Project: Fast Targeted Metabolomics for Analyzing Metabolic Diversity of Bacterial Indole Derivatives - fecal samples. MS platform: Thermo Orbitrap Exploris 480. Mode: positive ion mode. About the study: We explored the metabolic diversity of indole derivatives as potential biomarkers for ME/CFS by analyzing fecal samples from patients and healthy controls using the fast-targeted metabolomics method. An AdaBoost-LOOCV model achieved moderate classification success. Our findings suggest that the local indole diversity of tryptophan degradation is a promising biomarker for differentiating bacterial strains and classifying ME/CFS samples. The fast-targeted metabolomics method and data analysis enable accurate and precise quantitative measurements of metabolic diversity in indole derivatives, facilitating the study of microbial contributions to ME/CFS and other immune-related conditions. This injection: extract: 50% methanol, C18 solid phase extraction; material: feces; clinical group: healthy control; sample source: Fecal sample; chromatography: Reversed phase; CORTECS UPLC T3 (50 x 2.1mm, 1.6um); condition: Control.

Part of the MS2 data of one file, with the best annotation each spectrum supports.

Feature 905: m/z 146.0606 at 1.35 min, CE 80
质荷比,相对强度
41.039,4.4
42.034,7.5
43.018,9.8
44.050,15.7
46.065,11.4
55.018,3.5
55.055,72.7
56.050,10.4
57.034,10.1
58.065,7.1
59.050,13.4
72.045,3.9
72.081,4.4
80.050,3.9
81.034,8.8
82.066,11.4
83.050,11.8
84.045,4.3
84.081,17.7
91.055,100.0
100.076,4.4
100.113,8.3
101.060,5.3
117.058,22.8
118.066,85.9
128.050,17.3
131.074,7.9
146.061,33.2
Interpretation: Ion formula C9H8NO+; adduct and structure open.
Annotated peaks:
  41.039 C3H5+ (C6H3NO lost)
  42.034 C2H4N+ (C7H4O lost)
  43.018 C2H3O+ (C7H5N lost)
  57.034 C3H5O+ (C6H3N lost)
  81.034 C5H5O+ (C4H3N lost)
  91.055 C7H7+ (C2HNO lost)
  117.058 C8H7N+•
  118.066 C8H8N+ (CO lost)
  128.050 C9H6N+ (H2O lost)
  146.061 C9H8NO+ precursor

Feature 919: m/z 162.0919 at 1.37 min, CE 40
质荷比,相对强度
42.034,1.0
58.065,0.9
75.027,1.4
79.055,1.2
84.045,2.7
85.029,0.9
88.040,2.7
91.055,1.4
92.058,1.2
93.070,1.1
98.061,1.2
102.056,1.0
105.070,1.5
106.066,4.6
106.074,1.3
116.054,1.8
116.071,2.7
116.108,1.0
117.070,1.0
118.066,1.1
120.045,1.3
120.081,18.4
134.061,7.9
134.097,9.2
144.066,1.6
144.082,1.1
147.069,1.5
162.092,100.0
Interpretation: Ion formula C10H12NO+; adduct and structure open.
Annotated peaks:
  42.034 C2H4N+ (C8H8O lost)
  58.065 C3H8N+ (C7H4O lost)
  79.055 C6H7+ (C4H5NO lost)
  84.045 C4H6NO+ (C6H6 lost)
  91.055 C7H7+ (C3H5NO lost)
  93.070 C7H9+ (C3H3NO lost)
  98.061 C5H8NO+ (C5H4 lost)
  105.070 C8H9+ (C2H3NO lost)
  106.066 C7H8N+ (C3H4O lost)
  117.070 C9H9+ (CH3NO lost)
  118.066 C8H8N+ (C2H4O lost)
  120.045 C7H6NO+ (C3H6 lost)
  120.081 C8H10N+ (C2H2O lost)
  134.061 C8H8NO+ (C2H4 lost)
  134.097 C9H12N+ (CO lost)
  144.082 C10H10N+ (H2O lost)
  162.092 C10H12NO+ precursor

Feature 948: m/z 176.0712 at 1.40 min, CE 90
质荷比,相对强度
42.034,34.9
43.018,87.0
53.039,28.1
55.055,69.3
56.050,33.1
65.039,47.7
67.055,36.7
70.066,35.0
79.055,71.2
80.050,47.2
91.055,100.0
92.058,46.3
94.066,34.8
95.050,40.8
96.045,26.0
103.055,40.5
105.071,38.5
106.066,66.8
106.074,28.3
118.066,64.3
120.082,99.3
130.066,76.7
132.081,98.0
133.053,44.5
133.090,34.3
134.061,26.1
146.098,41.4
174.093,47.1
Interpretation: Ion formula C10H10NO2+; adduct and structure open.
Annotated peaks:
  42.034 C2H4N+ (C8H6O2 lost)
  43.018 C2H3O+ (C8H7NO lost)
  53.039 C4H5+ (C6H5NO2 lost)
  55.055 C4H7+ (C6H3NO2 lost)
  56.050 C3H6N+ (C7H4O2 lost)
  65.039 C5H5+ (C5H5NO2 lost)
  67.055 C5H7+ (C5H3NO2 lost)
  79.055 C6H7+ (C4H3NO2 lost)
  80.050 C5H6N+ (C5H4O2 lost)
  91.055 C7H7+ (C3H3NO2 lost)
  94.066 C6H8N+ (C4H2O2 lost)
  95.050 C6H7O+ (C4H3NO lost)
  96.045 C5H6NO+ (C5H4O lost)
  103.055 C8H7+ (C2H3NO2 lost)
  105.071 C8H9+ (C2HNO2 lost)
  106.066 C7H8N+ (C3H2O2 lost)
  118.066 C8H8N+ (C2H2O2 lost)
  120.082 C8H10N+ (C2O2 lost)
  130.066 C9H8N+ (CH2O2 lost)
  132.081 C9H10N+ (CO2 lost)
  133.053 C8H7NO+•
  134.061 C8H8NO+ (C2H2O lost)

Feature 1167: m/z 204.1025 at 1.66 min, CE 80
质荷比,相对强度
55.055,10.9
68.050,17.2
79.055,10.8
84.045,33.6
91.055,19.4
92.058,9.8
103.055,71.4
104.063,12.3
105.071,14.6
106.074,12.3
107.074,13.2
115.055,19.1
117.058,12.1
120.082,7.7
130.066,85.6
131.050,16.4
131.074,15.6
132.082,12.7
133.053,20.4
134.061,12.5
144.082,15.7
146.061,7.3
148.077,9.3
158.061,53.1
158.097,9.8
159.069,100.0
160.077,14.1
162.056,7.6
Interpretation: Ion formula C12H14NO2+; adduct and structure open.
Annotated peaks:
  55.055 C4H7+ (C8H7NO2 lost)
  68.050 C4H6N+ (C8H8O2 lost)
  79.055 C6H7+ (C6H7NO2 lost)
  84.045 C4H6NO+ (C8H8O lost)
  91.055 C7H7+ (C5H7NO2 lost)
  103.055 C8H7+ (C4H7NO2 lost)
  104.063 C8H8+•
  105.071 C8H9+ (C4H5NO2 lost)
  107.074 C7H9N+•
  115.055 C9H7+ (C3H7NO2 lost)
  117.058 C8H7N+•
  120.082 C8H10N+ (C4H4O2 lost)
  130.066 C9H8N+ (C3H6O2 lost)
  131.050 C9H7O+ (C3H7NO lost)
  131.074 C9H9N+•
  132.082 C9H10N+ (C3H4O2 lost)
  133.053 C8H7NO+•
  134.061 C8H8NO+ (C4H6O lost)
  144.082 C10H10N+ (C2H4O2 lost)
  146.061 C9H8NO+ (C3H6O lost)
  148.077 C9H10NO+ (C3H4O lost)
  158.061 C10H8NO+ (C2H6O lost)
  158.097 C11H12N+ (CH2O2 lost)
  159.069 C10H9NO+•
  160.077 C10H10NO+ (C2H4O lost)
  162.056 C9H8NO2+ (C3H6 lost)
